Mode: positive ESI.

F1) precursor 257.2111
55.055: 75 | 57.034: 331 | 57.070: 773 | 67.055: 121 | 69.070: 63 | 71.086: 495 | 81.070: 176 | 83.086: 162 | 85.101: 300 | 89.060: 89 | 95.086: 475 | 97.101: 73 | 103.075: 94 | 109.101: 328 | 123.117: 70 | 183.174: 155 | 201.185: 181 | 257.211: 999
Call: Composition C15H29O3+; not identified further. Retention time: 294 s.
Peaks: 55.055: C4H7+ | 57.034: C3H5O+ | 57.070: C4H9+ | 67.055: C5H7+ | 69.070: C5H9+ | 71.086: C5H11+ | 81.070: C6H9+ | 83.086: C6H11+ | 85.101: C6H13+ | 95.086: C7H11+ | 97.101: C7H13+ | 103.075: C5H11O2+ | 109.101: C8H13+ | 183.174: C12H23O+ loss of C3H6O2 | 201.185: C12H25O2+ loss of C3H4O | 257.211: precursor

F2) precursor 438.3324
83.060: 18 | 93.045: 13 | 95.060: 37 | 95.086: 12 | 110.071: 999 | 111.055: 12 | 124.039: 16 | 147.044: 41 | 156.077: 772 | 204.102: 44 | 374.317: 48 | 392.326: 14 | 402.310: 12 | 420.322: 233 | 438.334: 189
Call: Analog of C16:0 N-Acyl Histidine (CCCCCCCCCCCCCCCC(=O)NC(Cc1c[nH]cn1)C(=O)O); mass difference +44.0262, +C2H4O. 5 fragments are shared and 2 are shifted. That gives C24H43N3O4 ([M+H]+). Retention time: 304 s.
Peaks: 83.060: C4H7N2+ | 93.045: C5H5N2+ | 95.060: C5H7N2+ | 110.071: C5H8N3+ | 156.077: C6H10N3O2+ | 392.326: C23H42N3O2+ loss of CH2O2 | 420.322: C24H42N3O3+ loss of H2O | 438.334: precursor

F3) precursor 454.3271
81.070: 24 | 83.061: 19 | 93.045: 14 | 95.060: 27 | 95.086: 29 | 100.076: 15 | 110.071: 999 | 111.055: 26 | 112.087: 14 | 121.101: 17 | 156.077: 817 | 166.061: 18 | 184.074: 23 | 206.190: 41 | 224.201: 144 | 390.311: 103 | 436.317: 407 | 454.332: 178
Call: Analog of His-CDCA (CC(CCC(=O)NC(Cc1c[nH]cn1)C(=O)O)C1CCC2C3C(O)CC4CC(O)CCC4(C)C3CCC12C); mass difference -76.0313, -C6H4. (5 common, 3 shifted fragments) That gives C24H43N3O5 ([M+H]+). Treat the relationship as a lead only. Retention time: 295 s.
Peaks: 83.061: C4H7N2+ | 93.045: C5H5N2+ | 95.060: C5H7N2+ | 110.071: C5H8N3+ | 156.077: C6H10N3O2+ | 390.311: C23H40N3O2+ loss of CH2O2 + H2O | 436.317: C24H42N3O4+ loss of H2O | 454.332: precursor

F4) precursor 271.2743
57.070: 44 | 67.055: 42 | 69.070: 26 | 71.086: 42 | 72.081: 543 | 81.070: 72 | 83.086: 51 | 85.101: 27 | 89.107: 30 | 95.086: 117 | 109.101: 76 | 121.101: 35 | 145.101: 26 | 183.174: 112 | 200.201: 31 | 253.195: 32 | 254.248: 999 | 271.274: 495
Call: Likely formula C16H34N2O ([M+H]+, ion C16H35N2O+). Likely class: Fatty Acyls. Retention time: 298 s.
Structure candidates for C16H34N2O [M+H]+, most likely first: putrescine-C12:0, CCCCCCCCCCCC(=O)NCCCCN: 0.30 | other: 0.70
Peaks: 57.070: C4H9+ | 67.055: C5H7+ | 71.086: C5H11+ | 72.081: C4H10N+ | 81.070: C6H9+ | 83.086: C6H11+ | 95.086: C7H11+ | 109.101: C8H13+ | 183.174: C12H23O+ loss of C4H12N2 | 254.248: C16H32NO+ loss of NH3 | 271.274: precursor

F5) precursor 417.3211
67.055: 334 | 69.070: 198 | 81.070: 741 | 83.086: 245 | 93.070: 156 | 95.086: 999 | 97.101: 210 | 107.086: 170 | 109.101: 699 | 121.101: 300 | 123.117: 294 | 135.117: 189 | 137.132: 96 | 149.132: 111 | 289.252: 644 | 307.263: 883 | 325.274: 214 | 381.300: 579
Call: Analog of MG 16:1; mass difference +88.0524, +C4H8O2. (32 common, 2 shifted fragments) Likely C23H44O6, observed as [M+H]+. The scaffold is a hypothesis. Retention time: 291 s.
Peaks: 67.055: C5H7+ | 69.070: C5H9+ | 81.070: C6H9+ | 83.086: C6H11+ | 93.070: C7H9+ | 95.086: C7H11+ | 97.101: C7H13+ | 107.086: C8H11+ | 109.101: C8H13+ | 137.132: C10H17+ | 149.132: C11H17+ | 307.263: C20H35O2+ | 325.274: C20H37O3+ loss of C3H8O3

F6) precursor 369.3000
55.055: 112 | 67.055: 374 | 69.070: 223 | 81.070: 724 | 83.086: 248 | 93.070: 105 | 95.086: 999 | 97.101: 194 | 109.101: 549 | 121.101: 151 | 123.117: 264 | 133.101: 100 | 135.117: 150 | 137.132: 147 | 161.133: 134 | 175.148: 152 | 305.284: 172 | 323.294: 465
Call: Composition C22H41O4+; not identified further. Retention time: 292 s.
Peaks: 55.055: C4H7+ | 67.055: C5H7+ | 69.070: C5H9+ | 81.070: C6H9+ | 83.086: C6H11+ | 93.070: C7H9+ | 95.086: C7H11+ | 97.101: C7H13+ | 109.101: C8H13+ | 137.132: C10H17+ | 161.133: C12H17+ | 175.148: C13H19+ | 305.284: C21H37O+ loss of CH2O2 + H2O | 323.294: C21H39O2+ loss of CH2O2

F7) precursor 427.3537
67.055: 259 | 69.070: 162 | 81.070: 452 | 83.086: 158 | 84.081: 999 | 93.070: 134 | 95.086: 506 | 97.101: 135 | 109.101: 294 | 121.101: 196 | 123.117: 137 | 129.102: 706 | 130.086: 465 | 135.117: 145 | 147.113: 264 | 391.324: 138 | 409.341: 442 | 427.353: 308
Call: Likely formula C24H46N2O4 ([M+H]+, ion C24H47N2O4+). Retention time: 289 s.
Peaks: 67.055: C5H7+ | 69.070: C5H9+ | 81.070: C6H9+ | 83.086: C6H11+ | 84.081: C5H10N+ | 93.070: C7H9+ | 95.086: C7H11+ | 97.101: C7H13+ | 109.101: C8H13+ | 129.102: C6H13N2O+ | 130.086: C6H12NO2+ | 147.113: C6H15N2O2+ | 409.341: C24H45N2O3+ loss of H2O | 427.353: precursor

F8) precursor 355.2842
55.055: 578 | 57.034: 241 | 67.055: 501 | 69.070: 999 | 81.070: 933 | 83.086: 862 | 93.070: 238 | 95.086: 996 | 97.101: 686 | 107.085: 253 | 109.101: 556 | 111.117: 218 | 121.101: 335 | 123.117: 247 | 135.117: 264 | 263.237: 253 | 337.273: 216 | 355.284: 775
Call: Composition C21H39O4+; not identified further. Retention time: 300 s.
Peaks: 55.055: C4H7+ | 57.034: C3H5O+ | 67.055: C5H7+ | 69.070: C5H9+ | 81.070: C6H9+ | 83.086: C6H11+ | 93.070: C7H9+ | 95.086: C7H11+ | 97.101: C7H13+ | 107.085: C8H11+ | 109.101: C8H13+ | 111.117: C8H15+ | 263.237: C18H31O+ loss of C3H8O3 | 337.273: C21H37O3+ loss of H2O | 355.284: precursor

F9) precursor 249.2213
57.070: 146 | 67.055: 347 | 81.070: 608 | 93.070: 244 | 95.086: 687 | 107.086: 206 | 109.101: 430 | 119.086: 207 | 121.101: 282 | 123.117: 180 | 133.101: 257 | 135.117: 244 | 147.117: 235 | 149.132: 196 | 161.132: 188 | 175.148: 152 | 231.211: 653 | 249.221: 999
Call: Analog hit: FA 18:2 | [M+H-H2O]+ | delta -14.0157 | -CH2. (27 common, 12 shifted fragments) That gives C17H29O+. Retention time: 288 s.
Peaks: 67.055: C5H7+ | 81.070: C6H9+ | 93.070: C7H9+ | 95.086: C7H11+ | 107.086: C8H11+ | 109.101: C8H13+ | 119.086: C9H11+ | 147.117: C11H15+ | 149.132: C11H17+ | 161.132: C12H17+ loss of C5H12O | 175.148: C13H19+ loss of C4H10O | 231.211: C17H27+ loss of H2O | 249.221: precursor

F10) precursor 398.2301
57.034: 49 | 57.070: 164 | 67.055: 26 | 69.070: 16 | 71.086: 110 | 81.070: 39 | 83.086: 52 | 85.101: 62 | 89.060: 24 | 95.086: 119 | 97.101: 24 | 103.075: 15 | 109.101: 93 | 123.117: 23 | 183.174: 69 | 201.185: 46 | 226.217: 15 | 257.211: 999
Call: lysophosphatidylethanolamine; LPE 12:0; C17H36NO7P; [M+H]+. Retention time: 296 s.
Peaks: 57.034: C3H5O+ | 57.070: C4H9+ | 71.086: C5H11+ | 83.086: C6H11+ | 85.101: C6H13+ | 95.086: C7H11+ | 109.101: C8H13+ | 183.174: C12H23O+ | 201.185: C12H25O2+ | 257.211: C15H29O3+

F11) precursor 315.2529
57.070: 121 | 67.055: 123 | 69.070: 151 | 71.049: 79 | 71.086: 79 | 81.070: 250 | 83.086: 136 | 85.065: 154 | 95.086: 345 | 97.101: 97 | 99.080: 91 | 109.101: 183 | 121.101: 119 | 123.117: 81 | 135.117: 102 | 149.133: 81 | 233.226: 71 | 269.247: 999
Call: Likely formula C18H34O4 ([M+H]+, ion C18H35O4+). Retention time: 304 s.
Peaks: 57.070: C4H9+ | 67.055: C5H7+ | 69.070: C5H9+ | 71.049: C4H7O+ | 71.086: C5H11+ | 81.070: C6H9+ | 83.086: C6H11+ | 85.065: C5H9O+ | 95.086: C7H11+ | 97.101: C7H13+ | 99.080: C6H11O+ | 109.101: C8H13+ | 149.133: C11H17+ | 233.226: C17H29+ loss of CH6O4 | 269.247: C17H33O2+ loss of CH2O2

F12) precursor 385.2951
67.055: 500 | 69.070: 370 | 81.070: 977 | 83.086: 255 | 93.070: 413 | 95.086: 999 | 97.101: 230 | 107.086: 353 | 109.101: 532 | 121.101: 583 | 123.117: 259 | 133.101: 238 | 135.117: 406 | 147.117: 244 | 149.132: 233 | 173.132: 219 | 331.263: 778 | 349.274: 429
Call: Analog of FA 18:2;O; mass difference +88.0524, +C4H8O2. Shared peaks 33, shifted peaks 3. So [M+H]+ of C22H40O5. The link is tentative. Retention time: 296 s.
Peaks: 67.055: C5H7+ | 69.070: C5H9+ | 81.070: C6H9+ | 83.086: C6H11+ | 93.070: C7H9+ | 95.086: C7H11+ | 97.101: C7H13+ | 107.086: C8H11+ | 109.101: C8H13+ | 147.117: C11H15+ | 149.132: C11H17+ | 173.132: C13H17+ | 331.263: C22H35O2+ loss of 3 H2O | 349.274: C22H37O3+ loss of 2 H2O

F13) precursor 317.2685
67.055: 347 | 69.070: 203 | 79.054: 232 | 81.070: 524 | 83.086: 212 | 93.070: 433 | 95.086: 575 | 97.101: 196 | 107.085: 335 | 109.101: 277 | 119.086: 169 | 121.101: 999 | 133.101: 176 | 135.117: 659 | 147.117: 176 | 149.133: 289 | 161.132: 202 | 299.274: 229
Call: Composition C18H37O4+; not identified further. This ion alone may not settle the call. Retention time: 309 s.
Peaks: 67.055: C5H7+ | 69.070: C5H9+ | 79.054: C6H7+ | 81.070: C6H9+ | 83.086: C6H11+ | 93.070: C7H9+ | 95.086: C7H11+ | 97.101: C7H13+ | 107.085: C8H11+ | 109.101: C8H13+ | 119.086: C9H11+ | 147.117: C11H15+ | 149.133: C11H17+ | 161.132: C12H17+

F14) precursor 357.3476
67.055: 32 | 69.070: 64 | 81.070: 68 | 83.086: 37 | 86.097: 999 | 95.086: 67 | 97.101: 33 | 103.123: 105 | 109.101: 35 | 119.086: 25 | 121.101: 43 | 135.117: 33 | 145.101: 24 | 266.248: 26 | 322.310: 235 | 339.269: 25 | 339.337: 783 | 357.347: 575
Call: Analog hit: 3-hydroxylauroyl cadaverine | CCCCCCCCCC(O)CC(=O)NCCCCCN | [M+H]+ | delta +56.0626 | +C4H8. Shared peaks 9, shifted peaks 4. That gives C21H44N2O2 ([M+H]+). Probably C4H8 more (longer chain); the site is not known. Treat the relationship as a lead only. Retention time: 286 s.
Peaks: 69.070: C5H9+ | 81.070: C6H9+ | 83.086: C6H11+ | 86.097: C5H12N+ | 95.086: C7H11+ | 97.101: C7H13+ | 103.123: C5H15N2+ | 322.310: C21H40NO+ loss of H2O + NH3 | 339.337: C21H43N2O+ loss of H2O | 357.347: precursor

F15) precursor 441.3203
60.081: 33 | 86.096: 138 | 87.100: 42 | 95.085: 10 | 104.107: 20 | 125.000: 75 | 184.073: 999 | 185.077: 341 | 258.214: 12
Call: No confident match or formula. Retention time: 295 s.

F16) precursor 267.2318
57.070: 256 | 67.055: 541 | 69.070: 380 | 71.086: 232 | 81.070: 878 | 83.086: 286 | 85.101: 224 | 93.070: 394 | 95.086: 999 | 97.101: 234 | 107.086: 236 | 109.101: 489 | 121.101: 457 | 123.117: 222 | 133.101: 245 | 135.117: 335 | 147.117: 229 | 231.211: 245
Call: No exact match. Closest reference: FA 18:1 ([M+H]+ 283.2632), shifted by -16.0313 (-CH4). 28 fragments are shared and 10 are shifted. That gives C17H30O2 ([M+H]+). Treat the relationship as a lead only. Retention time: 294 s.
Peaks: 57.070: C4H9+ | 67.055: C5H7+ | 69.070: C5H9+ | 71.086: C5H11+ | 81.070: C6H9+ | 83.086: C6H11+ | 85.101: C6H13+ | 93.070: C7H9+ | 95.086: C7H11+ | 97.101: C7H13+ | 107.086: C8H11+ | 109.101: C8H13+ | 231.211: C17H27+ loss of 2 H2O

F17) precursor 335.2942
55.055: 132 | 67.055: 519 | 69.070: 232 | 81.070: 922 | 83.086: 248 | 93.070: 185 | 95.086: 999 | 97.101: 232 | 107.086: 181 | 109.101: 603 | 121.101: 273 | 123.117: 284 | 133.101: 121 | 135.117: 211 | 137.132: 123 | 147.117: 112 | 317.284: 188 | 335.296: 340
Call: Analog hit: FA 18:3 ethyl ester | [M+H]+ | delta +28.0313 | +C2H4. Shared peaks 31, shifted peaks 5. Formula C22H38O2, [M+H]+. Suggests C2H4 more (chain two carbons longer, or two methyls). Retention time: 301 s.
Peaks: 55.055: C4H7+ | 67.055: C5H7+ | 69.070: C5H9+ | 81.070: C6H9+ | 83.086: C6H11+ | 93.070: C7H9+ | 95.086: C7H11+ | 97.101: C7H13+ | 107.086: C8H11+ | 109.101: C8H13+ | 137.132: C10H17+ | 147.117: C11H15+ | 335.296: precursor

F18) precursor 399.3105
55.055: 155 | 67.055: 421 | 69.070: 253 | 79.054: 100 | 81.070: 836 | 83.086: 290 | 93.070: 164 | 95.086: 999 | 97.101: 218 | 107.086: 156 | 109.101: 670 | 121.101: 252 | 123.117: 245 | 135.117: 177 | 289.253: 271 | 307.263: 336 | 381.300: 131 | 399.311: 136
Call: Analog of MG 18:1; mass difference +42.0106, +C2H2O. (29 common, 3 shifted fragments) So [M+H]+ of C23H42O5. The link is tentative. Retention time: 291 s.
Peaks: 55.055: C4H7+ | 67.055: C5H7+ | 69.070: C5H9+ | 79.054: C6H7+ | 81.070: C6H9+ | 83.086: C6H11+ | 93.070: C7H9+ | 95.086: C7H11+ | 97.101: C7H13+ | 107.086: C8H11+ | 109.101: C8H13+ | 289.253: C20H33O+ | 307.263: C20H35O2+ loss of C3H8O3 | 381.300: C23H41O4+ loss of H2O | 399.311: precursor

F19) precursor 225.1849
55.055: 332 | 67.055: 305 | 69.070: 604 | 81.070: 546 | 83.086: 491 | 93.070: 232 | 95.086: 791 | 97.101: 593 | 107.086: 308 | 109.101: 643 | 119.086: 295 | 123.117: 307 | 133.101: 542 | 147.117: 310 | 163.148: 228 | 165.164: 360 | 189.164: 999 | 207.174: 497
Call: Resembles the [M+H-H2O]+ spectrum of 16-hydroxypalmitic acid (O=C(O)CCCCCCCCCCCCCCCO, m/z 255.2319); the precursor differs by -C2H6. 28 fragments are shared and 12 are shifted. That gives C14H25O2+. The formula is firmer than the structure. Retention time: 309 s.
Peaks: 55.055: C4H7+ | 67.055: C5H7+ | 69.070: C5H9+ | 81.070: C6H9+ | 83.086: C6H11+ | 93.070: C7H9+ | 95.086: C7H11+ | 97.101: C7H13+ | 107.086: C8H11+ | 109.101: C8H13+ | 119.086: C9H11+ | 147.117: C11H15+ loss of C3H10O2 | 163.148: C12H19+ loss of C2H6O2 | 165.164: C12H21+ loss of C2H4O2 | 189.164: C14H21+ loss of 2 H2O | 207.174: C14H23O+ loss of H2O

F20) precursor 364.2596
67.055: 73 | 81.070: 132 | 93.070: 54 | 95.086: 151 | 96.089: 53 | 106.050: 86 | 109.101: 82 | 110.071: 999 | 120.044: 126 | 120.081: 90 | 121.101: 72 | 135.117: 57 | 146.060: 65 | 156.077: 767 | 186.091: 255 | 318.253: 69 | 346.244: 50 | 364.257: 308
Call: C20H33N3O3, seen as [M+H]+: FA 14:1 amide of histidine. Retention time: 304 s.
Peaks: 67.055: C5H7+ | 81.070: C6H9+ | 93.070: C7H9+ | 95.086: C7H11+ | 106.050: C3H8NO3+ | 109.101: C8H13+ | 110.071: C5H8N3+ | 120.044: C7H6NO+ | 120.081: C8H10N+ | 146.060: C9H8NO+ | 156.077: C6H10N3O2+ | 186.091: C12H12NO+ | 318.253: C19H32N3O+ loss of CH2O2 | 364.257: precursor

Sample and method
Source given for the study: environmental samples
MS platform: Q Exactive
This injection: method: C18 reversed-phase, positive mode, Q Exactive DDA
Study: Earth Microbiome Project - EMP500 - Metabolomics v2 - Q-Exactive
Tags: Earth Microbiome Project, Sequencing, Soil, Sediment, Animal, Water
